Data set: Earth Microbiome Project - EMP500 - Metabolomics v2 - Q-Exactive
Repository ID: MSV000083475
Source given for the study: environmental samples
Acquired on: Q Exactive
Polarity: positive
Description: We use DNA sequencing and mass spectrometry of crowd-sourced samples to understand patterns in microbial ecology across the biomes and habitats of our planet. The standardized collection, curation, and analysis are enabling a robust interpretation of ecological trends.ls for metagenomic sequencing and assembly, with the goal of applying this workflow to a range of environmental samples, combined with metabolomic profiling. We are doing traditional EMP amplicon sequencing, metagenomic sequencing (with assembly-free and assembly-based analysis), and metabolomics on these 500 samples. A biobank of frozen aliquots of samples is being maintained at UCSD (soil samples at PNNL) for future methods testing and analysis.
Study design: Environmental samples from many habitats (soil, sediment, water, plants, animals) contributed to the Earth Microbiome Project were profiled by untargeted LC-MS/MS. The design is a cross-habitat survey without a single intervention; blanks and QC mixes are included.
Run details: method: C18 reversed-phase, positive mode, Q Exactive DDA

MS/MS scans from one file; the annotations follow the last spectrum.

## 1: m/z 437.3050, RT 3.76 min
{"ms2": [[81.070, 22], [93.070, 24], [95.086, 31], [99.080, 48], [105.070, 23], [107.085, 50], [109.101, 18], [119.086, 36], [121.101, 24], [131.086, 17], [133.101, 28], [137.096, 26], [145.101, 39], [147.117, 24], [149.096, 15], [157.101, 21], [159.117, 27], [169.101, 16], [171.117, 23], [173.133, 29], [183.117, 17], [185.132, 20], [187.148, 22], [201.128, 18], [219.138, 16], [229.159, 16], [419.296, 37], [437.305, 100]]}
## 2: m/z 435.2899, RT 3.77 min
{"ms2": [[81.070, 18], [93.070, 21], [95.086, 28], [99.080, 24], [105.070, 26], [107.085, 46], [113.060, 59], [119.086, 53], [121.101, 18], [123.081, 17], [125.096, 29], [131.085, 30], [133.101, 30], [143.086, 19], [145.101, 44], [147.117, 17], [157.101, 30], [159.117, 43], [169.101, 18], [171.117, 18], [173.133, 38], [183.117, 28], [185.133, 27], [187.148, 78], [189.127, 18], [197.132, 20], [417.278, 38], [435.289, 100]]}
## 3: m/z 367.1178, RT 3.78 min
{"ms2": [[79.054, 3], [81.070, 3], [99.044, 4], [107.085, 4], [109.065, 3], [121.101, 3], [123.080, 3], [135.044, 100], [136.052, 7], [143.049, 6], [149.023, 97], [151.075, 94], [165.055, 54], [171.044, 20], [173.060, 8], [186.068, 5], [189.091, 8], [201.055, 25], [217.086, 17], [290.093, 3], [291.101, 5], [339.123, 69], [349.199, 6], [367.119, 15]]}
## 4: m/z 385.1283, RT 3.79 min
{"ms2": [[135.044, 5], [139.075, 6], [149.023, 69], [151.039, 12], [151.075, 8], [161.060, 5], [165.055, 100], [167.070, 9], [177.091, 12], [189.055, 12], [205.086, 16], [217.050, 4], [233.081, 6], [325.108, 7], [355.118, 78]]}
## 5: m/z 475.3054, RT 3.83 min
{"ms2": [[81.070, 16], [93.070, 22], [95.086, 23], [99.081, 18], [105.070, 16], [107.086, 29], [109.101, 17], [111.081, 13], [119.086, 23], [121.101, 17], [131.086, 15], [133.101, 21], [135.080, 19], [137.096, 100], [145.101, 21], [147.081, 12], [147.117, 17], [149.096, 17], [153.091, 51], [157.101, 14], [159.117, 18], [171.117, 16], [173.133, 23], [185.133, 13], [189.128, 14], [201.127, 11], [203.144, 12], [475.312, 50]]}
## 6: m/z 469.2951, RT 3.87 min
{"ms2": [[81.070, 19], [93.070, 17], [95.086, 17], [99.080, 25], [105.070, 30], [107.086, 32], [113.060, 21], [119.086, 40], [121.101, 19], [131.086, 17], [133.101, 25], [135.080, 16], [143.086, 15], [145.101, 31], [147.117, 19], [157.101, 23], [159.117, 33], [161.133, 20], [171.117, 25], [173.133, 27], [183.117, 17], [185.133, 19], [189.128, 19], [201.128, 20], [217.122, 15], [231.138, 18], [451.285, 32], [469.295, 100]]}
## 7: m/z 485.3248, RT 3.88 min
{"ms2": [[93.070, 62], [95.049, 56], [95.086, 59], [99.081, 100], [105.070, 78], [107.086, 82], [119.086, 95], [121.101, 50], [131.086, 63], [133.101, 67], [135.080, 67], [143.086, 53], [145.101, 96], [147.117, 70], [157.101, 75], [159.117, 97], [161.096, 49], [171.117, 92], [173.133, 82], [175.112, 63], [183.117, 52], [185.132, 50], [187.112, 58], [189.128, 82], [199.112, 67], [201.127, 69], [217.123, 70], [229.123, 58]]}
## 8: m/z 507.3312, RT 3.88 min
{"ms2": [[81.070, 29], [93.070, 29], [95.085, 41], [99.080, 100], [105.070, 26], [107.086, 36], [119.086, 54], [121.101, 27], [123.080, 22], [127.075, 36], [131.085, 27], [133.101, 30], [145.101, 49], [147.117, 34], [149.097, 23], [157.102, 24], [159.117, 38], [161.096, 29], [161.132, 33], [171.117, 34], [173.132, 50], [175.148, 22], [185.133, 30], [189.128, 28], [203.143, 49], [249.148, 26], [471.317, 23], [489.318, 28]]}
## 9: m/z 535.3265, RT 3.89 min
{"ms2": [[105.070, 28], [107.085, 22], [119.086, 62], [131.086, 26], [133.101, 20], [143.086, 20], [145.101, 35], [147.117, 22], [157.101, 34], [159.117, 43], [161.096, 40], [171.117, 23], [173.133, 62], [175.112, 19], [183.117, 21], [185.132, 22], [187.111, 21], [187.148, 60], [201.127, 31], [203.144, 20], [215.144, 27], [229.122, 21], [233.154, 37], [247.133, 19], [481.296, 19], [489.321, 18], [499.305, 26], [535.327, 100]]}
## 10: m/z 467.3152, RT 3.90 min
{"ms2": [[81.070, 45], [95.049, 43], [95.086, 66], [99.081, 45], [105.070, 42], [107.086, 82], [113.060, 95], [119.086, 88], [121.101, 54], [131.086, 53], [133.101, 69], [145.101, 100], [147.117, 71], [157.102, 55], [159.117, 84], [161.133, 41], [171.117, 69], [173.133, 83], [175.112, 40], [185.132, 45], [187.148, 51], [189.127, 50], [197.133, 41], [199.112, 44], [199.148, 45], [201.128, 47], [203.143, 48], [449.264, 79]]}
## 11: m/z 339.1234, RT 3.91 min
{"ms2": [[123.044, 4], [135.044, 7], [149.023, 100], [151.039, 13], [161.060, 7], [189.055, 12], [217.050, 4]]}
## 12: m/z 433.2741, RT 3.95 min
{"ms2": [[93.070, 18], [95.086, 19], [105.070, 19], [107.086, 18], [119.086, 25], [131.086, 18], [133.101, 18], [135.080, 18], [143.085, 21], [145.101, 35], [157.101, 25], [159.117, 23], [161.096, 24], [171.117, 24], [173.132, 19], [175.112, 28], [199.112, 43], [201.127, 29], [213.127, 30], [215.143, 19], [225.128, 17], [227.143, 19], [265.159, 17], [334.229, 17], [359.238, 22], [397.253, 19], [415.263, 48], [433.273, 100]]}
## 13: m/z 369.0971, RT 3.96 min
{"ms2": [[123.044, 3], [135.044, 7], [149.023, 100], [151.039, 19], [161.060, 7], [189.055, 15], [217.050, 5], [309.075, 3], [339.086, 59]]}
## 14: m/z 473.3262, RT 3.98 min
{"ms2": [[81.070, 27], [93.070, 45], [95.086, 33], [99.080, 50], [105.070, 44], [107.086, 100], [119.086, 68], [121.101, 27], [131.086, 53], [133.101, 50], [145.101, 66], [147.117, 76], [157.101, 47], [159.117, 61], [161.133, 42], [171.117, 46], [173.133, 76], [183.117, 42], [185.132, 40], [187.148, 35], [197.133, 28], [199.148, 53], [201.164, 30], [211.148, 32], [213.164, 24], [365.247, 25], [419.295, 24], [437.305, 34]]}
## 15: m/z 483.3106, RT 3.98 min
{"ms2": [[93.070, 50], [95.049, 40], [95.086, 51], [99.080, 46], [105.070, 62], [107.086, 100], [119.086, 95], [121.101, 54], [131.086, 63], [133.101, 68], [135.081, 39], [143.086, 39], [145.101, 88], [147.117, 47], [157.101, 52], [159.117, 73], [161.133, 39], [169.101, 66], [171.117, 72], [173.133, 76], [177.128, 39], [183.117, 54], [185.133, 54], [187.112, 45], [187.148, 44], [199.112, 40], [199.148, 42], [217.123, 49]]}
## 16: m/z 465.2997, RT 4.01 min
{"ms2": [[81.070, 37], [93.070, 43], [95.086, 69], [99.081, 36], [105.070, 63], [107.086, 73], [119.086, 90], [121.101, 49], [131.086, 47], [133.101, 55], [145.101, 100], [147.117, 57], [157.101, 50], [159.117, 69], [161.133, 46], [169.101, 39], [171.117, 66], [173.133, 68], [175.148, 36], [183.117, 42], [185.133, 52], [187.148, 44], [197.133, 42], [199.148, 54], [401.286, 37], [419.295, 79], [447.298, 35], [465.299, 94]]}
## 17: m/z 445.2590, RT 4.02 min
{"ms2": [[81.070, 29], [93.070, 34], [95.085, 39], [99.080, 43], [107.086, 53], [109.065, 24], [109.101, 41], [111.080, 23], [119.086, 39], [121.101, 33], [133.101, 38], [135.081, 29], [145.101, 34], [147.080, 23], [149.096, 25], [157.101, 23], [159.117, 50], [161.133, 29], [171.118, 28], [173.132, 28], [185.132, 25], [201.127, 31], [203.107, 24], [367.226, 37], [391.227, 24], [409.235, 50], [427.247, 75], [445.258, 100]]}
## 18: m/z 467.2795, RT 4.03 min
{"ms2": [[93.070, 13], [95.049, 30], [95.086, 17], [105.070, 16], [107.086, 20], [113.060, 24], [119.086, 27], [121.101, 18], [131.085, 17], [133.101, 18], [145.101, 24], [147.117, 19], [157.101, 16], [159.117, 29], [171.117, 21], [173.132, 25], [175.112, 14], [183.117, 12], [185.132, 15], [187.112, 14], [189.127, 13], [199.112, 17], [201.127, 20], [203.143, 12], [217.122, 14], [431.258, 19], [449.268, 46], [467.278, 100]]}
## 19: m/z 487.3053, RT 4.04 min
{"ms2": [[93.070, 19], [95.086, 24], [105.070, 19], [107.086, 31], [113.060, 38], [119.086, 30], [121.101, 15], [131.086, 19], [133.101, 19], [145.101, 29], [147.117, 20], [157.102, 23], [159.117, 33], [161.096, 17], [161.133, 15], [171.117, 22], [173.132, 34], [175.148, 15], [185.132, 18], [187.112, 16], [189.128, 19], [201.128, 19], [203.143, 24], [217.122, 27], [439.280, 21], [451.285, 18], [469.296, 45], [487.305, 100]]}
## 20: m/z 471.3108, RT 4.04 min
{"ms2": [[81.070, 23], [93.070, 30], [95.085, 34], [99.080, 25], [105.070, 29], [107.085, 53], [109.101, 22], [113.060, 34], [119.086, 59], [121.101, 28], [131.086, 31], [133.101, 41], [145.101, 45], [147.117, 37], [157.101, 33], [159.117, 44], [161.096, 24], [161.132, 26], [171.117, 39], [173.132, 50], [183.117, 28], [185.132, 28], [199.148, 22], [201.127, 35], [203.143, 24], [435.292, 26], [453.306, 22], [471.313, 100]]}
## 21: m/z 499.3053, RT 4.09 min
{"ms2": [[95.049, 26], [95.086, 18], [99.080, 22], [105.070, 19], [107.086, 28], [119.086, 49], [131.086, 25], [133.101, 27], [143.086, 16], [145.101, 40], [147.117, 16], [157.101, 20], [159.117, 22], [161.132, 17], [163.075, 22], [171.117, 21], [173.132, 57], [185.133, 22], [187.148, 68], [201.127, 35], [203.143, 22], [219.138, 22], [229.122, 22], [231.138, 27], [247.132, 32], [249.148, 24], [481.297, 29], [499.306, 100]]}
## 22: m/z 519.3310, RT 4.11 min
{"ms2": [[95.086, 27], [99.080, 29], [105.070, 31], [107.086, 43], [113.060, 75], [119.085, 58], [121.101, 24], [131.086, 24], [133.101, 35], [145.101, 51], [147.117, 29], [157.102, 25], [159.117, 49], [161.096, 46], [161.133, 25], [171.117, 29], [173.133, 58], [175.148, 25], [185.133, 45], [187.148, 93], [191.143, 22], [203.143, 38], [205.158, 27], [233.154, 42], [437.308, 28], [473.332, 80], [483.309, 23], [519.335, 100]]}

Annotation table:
1 (437.3050): Ion formula C29H41O3+; adduct and structure open. (p = 0.97).
Fragment ions: 81.070 = C6H9+ | 93.070 = C7H9+ | 95.086 = C7H11+ | 99.080 = C6H11O+ | 105.070 = C8H9+ | 107.085 = C8H11+ | 109.101 = C8H13+ | 119.086 = C9H11+ | 137.096 = C9H13O+ | 149.096 = C10H13O+ | 169.101 = C13H13+ | 183.117 = C14H15+ | 185.132 = C14H17+ | 187.148 = C14H19+ | 201.128 = C14H17O+ | 219.138 = C14H19O2+ | 229.159 = C16H21O+ | 419.296 = C29H39O2+ | 437.305 = C29H41O3+ precursor
2 (435.2899): Best ion formula, uncertain: C29H39O3+. (p = 0.89).
Fragment ions: 81.070 = C6H9+ | 93.070 = C7H9+ | 95.086 = C7H11+ | 99.080 = C6H11O+ | 105.070 = C8H9+ | 107.085 = C8H11+ | 113.060 = C6H9O2+ | 119.086 = C9H11+ | 123.081 = C8H11O+ | 125.096 = C8H13O+ | 143.086 = C11H11+ | 169.101 = C13H13+ | 183.117 = C14H15+ | 185.133 = C14H17+ | 187.148 = C14H19+ | 189.127 = C13H17O+ | 197.132 = C15H17+ | 417.278 = C29H37O2+ | 435.289 = C29H39O3+ precursor
3 (367.1178): Ion formula C21H19O6+; adduct and structure open. (p = 1.00).
Fragment ions: 99.044 = C5H7O2+ | 135.044 = C8H7O2+ | 143.049 = C10H7O+ | 149.023 = C8H5O3+ | 151.075 = C9H11O2+ | 165.055 = C9H9O3+ | 171.044 = C11H7O2+ | 173.060 = C11H9O2+ | 189.091 = C12H13O2+ | 201.055 = C12H9O3+ | 217.086 = C13H13O3+ | 339.123 = C20H19O5+ | 367.119 = C21H19O6+ precursor
4 (385.1283): Ion formula C21H21O7+; adduct and structure open.
Fragment ions: 135.044 = C8H7O2+ | 139.075 = C8H11O2+ | 149.023 = C8H5O3+ | 151.039 = C8H7O3+ | 151.075 = C9H11O2+ | 161.060 = C10H9O2+ | 165.055 = C9H9O3+ | 167.070 = C9H11O3+ | 177.091 = C11H13O2+ | 189.055 = C11H9O3+ | 205.086 = C12H13O3+ | 217.050 = C12H9O4+ | 233.081 = C13H13O4+ | 325.108 = C19H17O5+ | 355.118 = C20H19O6+
5 (475.3054): Ion formula C28H43O6+; adduct and structure open.
Fragment ions: 81.070 = C6H9+ | 93.070 = C7H9+ | 95.086 = C7H11+ | 99.081 = C6H11O+ | 105.070 = C8H9+ | 107.086 = C8H11+ | 109.101 = C8H13+ | 111.081 = C7H11O+ | 119.086 = C9H11+ | 135.080 = C9H11O+ | 137.096 = C9H13O+ | 147.081 = C10H11O+ | 149.096 = C10H13O+ | 153.091 = C9H13O2+ | 185.133 = C14H17+ | 189.128 = C13H17O+ | 201.127 = C14H17O+ | 203.144 = C14H19O+
6 (469.2951): Best ion formula, uncertain: C29H41O5+.
Fragment ions: 81.070 = C6H9+ | 93.070 = C7H9+ | 95.086 = C7H11+ | 99.080 = C6H11O+ | 105.070 = C8H9+ | 107.086 = C8H11+ | 113.060 = C6H9O2+ | 119.086 = C9H11+ | 135.080 = C9H11O+ | 143.086 = C11H11+ | 183.117 = C14H15+ | 185.133 = C14H17+ | 189.128 = C13H17O+ | 201.128 = C14H17O+ | 217.122 = C14H17O2+ | 231.138 = C15H19O2+ | 451.285 = C29H39O4+ | 469.295 = C29H41O5+ precursor
7 (485.3248): Ion formula C30H45O5+; adduct and structure open. (p = 1.00).
Fragment ions: 93.070 = C7H9+ | 95.049 = C6H7O+ | 95.086 = C7H11+ | 99.081 = C6H11O+ | 105.070 = C8H9+ | 107.086 = C8H11+ | 119.086 = C9H11+ | 135.080 = C9H11O+ | 143.086 = C11H11+ | 161.096 = C11H13O+ | 175.112 = C12H15O+ | 183.117 = C14H15+ | 185.132 = C14H17+ | 187.112 = C13H15O+ | 189.128 = C13H17O+ | 199.112 = C14H15O+ | 201.127 = C14H17O+ | 217.123 = C14H17O2+ | 229.123 = C15H17O2+
8 (507.3312): Ion C29H47O7+, likely [M+H]+ of C29H46O7; structure open. (p = 0.88).
Fragment ions: 81.070 = C6H9+ | 93.070 = C7H9+ | 95.085 = C7H11+ | 99.080 = C6H11O+ | 105.070 = C8H9+ | 107.086 = C8H11+ | 119.086 = C9H11+ | 123.080 = C8H11O+ | 127.075 = C7H11O2+ | 149.097 = C10H13O+ | 161.096 = C11H13O+ | 175.148 = C13H19+ | 185.133 = C14H17+ | 189.128 = C13H17O+ | 203.143 = C14H19O+ | 249.148 = C15H21O3+
9 (535.3265): Ion formula C30H47O8+; adduct and structure open. (p = 1.00).
Fragment ions: 105.070 = C8H9+ | 107.085 = C8H11+ | 119.086 = C9H11+ | 143.086 = C11H11+ | 161.096 = C11H13O+ | 175.112 = C12H15O+ | 183.117 = C14H15+ | 185.132 = C14H17+ | 187.111 = C13H15O+ | 187.148 = C14H19+ | 201.127 = C14H17O+ | 203.144 = C14H19O+ | 215.144 = C15H19O+ | 229.122 = C15H17O2+ | 233.154 = C15H21O2+ | 247.133 = C15H19O3+ | 481.296 = C30H41O5+ | 489.321 = C29H45O6+ | 499.305 = C30H43O6+ | 535.327 = C30H47O8+ precursor
10 (467.3152): Ion formula C30H43O4+; adduct and structure open.
Fragment ions: 81.070 = C6H9+ | 95.049 = C6H7O+ | 95.086 = C7H11+ | 99.081 = C6H11O+ | 105.070 = C8H9+ | 107.086 = C8H11+ | 113.060 = C6H9O2+ | 119.086 = C9H11+ | 175.112 = C12H15O+ | 185.132 = C14H17+ | 187.148 = C14H19+ | 189.127 = C13H17O+ | 197.133 = C15H17+ | 199.112 = C14H15O+ | 199.148 = C15H19+ | 201.128 = C14H17O+ | 203.143 = C14H19O+
11 (339.1234): Best ion formula, uncertain: C20H19O5+. (p = 0.76).
Fragment ions: 135.044 = C8H7O2+ | 149.023 = C8H5O3+ | 151.039 = C8H7O3+ | 161.060 = C10H9O2+ | 189.055 = C11H9O3+
12 (433.2741): Precursor ion composition C29H37O3+; no structure assigned.
Fragment ions: 93.070 = C7H9+ | 95.086 = C7H11+ | 105.070 = C8H9+ | 107.086 = C8H11+ | 119.086 = C9H11+ | 135.080 = C9H11O+ | 143.085 = C11H11+ | 161.096 = C11H13O+ | 175.112 = C12H15O+ | 199.112 = C14H15O+ | 201.127 = C14H17O+ | 213.127 = C15H17O+ | 215.143 = C15H19O+ | 225.128 = C16H17O+ | 227.143 = C16H19O+ | 265.159 = C19H21O+ | 334.229 = C24H30O+• | 359.238 = C26H31O+ | 397.253 = C29H33O+ | 415.263 = C29H35O2+ | 433.273 = C29H37O3+ precursor
13 (369.0971): Ion formula C20H17O7+; adduct and structure open.
Fragment ions: 135.044 = C8H7O2+ | 149.023 = C8H5O3+ | 151.039 = C8H7O3+ | 161.060 = C10H9O2+ | 189.055 = C11H9O3+ | 217.050 = C12H9O4+ | 339.086 = C19H15O6+
14 (473.3262): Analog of 3-O-Acetyl-16alpha-hydroxytrametenolic acid (CC(=O)OC1CCC2(C)C3=C(CCC2C1(C)C)C1(C)CC(O)C(C(CCC=C(C)C)C(=O)O)C1(C)CC3); mass difference -42.0470, -C3H6. Ion C29H45O5+, neutral C29H44O5. Treat the relationship as a lead only.
Fragment ions: 81.070 = C6H9+ | 93.070 = C7H9+ | 95.086 = C7H11+ | 105.070 = C8H9+ | 107.086 = C8H11+ | 119.086 = C9H11+ | 183.117 = C14H15+ | 185.132 = C14H17+ | 187.148 = C14H19+ | 197.133 = C15H17+ | 199.148 = C15H19+ | 211.148 = C16H19+ | 213.164 = C16H21+
15 (483.3106): Level 3: related to the [M+H-H2O]+ ion of Alisol F 24-acetate, CC(=O)OC(C1CC(C)C2=C3CC(O)C4C5(C)CCC(=O)C(C)(C)C5CCC4(C)C3(C)CC2O1)C(C)(C)O, with -C2H6 (-30.0470 Da). That gives C30H43O5+. The scaffold is a hypothesis.
Fragment ions: 93.070 = C7H9+ | 95.049 = C6H7O+ | 95.086 = C7H11+ | 105.070 = C8H9+ | 107.086 = C8H11+ | 119.086 = C9H11+ | 135.081 = C9H11O+ | 143.086 = C11H11+ | 169.101 = C13H13+ | 183.117 = C14H15+ | 185.133 = C14H17+ | 187.148 = C14H19+ | 199.148 = C15H19+
16 (465.2997): Ion formula C30H41O4+; adduct and structure open.
Fragment ions: 81.070 = C6H9+ | 93.070 = C7H9+ | 95.086 = C7H11+ | 99.081 = C6H11O+ | 105.070 = C8H9+ | 107.086 = C8H11+ | 119.086 = C9H11+ | 169.101 = C13H13+ | 175.148 = C13H19+ | 183.117 = C14H15+ | 185.133 = C14H17+ | 187.148 = C14H19+ | 197.133 = C15H17+ | 199.148 = C15H19+ | 419.295 = C29H39O2+ | 465.299 = C30H41O4+ precursor
17 (445.2590): Ion formula C26H37O6+; adduct and structure open. (p = 0.99).
Fragment ions: 81.070 = C6H9+ | 93.070 = C7H9+ | 95.085 = C7H11+ | 99.080 = C6H11O+ | 107.086 = C8H11+ | 109.065 = C7H9O+ | 109.101 = C8H13+ | 111.080 = C7H11O+ | 119.086 = C9H11+ | 135.081 = C9H11O+ | 147.080 = C10H11O+ | 149.096 = C10H13O+ | 185.132 = C14H17+ | 201.127 = C14H17O+ | 203.107 = C13H15O2+ | 367.226 = C24H31O3+ | 391.227 = C26H31O3+ | 427.247 = C26H35O5+ | 445.258 = C26H37O6+ precursor
18 (467.2795): Ion formula C29H39O5+; adduct and structure open. (p = 0.96).
Fragment ions: 93.070 = C7H9+ | 95.049 = C6H7O+ | 95.086 = C7H11+ | 105.070 = C8H9+ | 107.086 = C8H11+ | 113.060 = C6H9O2+ | 119.086 = C9H11+ | 175.112 = C12H15O+ | 183.117 = C14H15+ | 185.132 = C14H17+ | 187.112 = C13H15O+ | 189.127 = C13H17O+ | 199.112 = C14H15O+ | 201.127 = C14H17O+ | 203.143 = C14H19O+ | 217.122 = C14H17O2+ | 431.258 = C29H35O3+ | 449.268 = C29H37O4+ | 467.278 = C29H39O5+ precursor
19 (487.3053): Best ion formula, uncertain: C29H43O6+.
Fragment ions: 93.070 = C7H9+ | 95.086 = C7H11+ | 105.070 = C8H9+ | 107.086 = C8H11+ | 113.060 = C6H9O2+ | 119.086 = C9H11+ | 161.096 = C11H13O+ | 175.148 = C13H19+ | 185.132 = C14H17+ | 187.112 = C13H15O+ | 189.128 = C13H17O+ | 201.128 = C14H17O+ | 203.143 = C14H19O+ | 217.122 = C14H17O2+ | 451.285 = C29H39O4+ | 469.296 = C29H41O5+ | 487.305 = C29H43O6+ precursor
20 (471.3108): Level 3: related to the [M+H]+ ion of 11-Anhydro-16-oxoalisol A, CC(CC(O)C(O)C(C)(C)O)C1=C2C=CC3C4(C)CCC(=O)C(C)(C)C4CCC3(C)C2(C)CC1=O, with -CH4 (-16.0313 Da). That gives C29H42O5 ([M+H]+). The scaffold is a hypothesis.
Fragment ions: 81.070 = C6H9+ | 93.070 = C7H9+ | 95.085 = C7H11+ | 105.070 = C8H9+ | 107.085 = C8H11+ | 109.101 = C8H13+ | 119.086 = C9H11+ | 161.096 = C11H13O+ | 183.117 = C14H15+ | 185.132 = C14H17+ | 199.148 = C15H19+ | 201.127 = C14H17O+ | 203.143 = C14H19O+ | 471.313 = C29H43O5+ precursor
21 (499.3053): Ion formula C30H43O6+; adduct and structure open. (p = 1.00).
Fragment ions: 95.049 = C6H7O+ | 95.086 = C7H11+ | 99.080 = C6H11O+ | 105.070 = C8H9+ | 107.086 = C8H11+ | 119.086 = C9H11+ | 143.086 = C11H11+ | 163.075 = C10H11O2+ | 185.133 = C14H17+ | 187.148 = C14H19+ | 201.127 = C14H17O+ | 203.143 = C14H19O+ | 219.138 = C14H19O2+ | 229.122 = C15H17O2+ | 231.138 = C15H19O2+ | 247.132 = C15H19O3+ | 249.148 = C15H21O3+ | 499.306 = C30H43O6+ precursor
22 (519.3310): Ion C30H47O7+, likely [M+H]+ of C30H46O7; structure open.
Fragment ions: 95.086 = C7H11+ | 99.080 = C6H11O+ | 105.070 = C8H9+ | 107.086 = C8H11+ | 113.060 = C6H9O2+ | 119.085 = C9H11+ | 161.096 = C11H13O+ | 175.148 = C13H19+ | 185.133 = C14H17+ | 187.148 = C14H19+ | 191.143 = C13H19O+ | 203.143 = C14H19O+ | 205.158 = C14H21O+ | 233.154 = C15H21O2+ | 519.335 = C30H47O7+ precursor
